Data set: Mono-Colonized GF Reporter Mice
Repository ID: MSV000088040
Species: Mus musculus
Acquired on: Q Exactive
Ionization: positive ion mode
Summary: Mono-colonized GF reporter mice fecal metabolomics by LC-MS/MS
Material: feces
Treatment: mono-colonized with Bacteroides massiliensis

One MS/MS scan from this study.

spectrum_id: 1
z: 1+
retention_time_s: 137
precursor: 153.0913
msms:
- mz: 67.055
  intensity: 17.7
  assignment: "C5H7+ (C4H6O2 lost)"
- mz: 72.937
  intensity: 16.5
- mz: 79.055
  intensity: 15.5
  assignment: "C6H7+ (C3H6O2 lost)"
- mz: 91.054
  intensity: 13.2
  assignment: "C7H7+ (C2H6O2 lost)"
- mz: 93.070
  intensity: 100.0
  assignment: "C7H9+ (C2H4O2 lost)"
- mz: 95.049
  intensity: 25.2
  assignment: "C6H7O+ (C3H6O lost)"
- mz: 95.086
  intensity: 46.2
  assignment: "C7H11+ (C2H2O2 lost)"
- mz: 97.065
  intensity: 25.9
  assignment: "C6H9O+ (C3H4O lost)"
- mz: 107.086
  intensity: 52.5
  assignment: "C8H11+ (CH2O2 lost)"
- mz: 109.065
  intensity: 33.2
  assignment: "C7H9O+ (C2H4O lost)"
- mz: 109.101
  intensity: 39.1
  assignment: "C8H13+ (CO2 lost)"
- mz: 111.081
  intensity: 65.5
  assignment: "C7H11O+ (C2H2O lost)"
- mz: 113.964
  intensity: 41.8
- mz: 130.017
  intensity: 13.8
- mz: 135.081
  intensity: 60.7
  assignment: "C9H11O+ (H2O lost)"
- mz: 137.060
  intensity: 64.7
  assignment: "C8H9O2+ (CH4 lost)"
- mz: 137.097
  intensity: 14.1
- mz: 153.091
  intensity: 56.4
  assignment: "C9H13O2+ (precursor)"
The ion is C9H13O2+. Estimated probability 0.99.
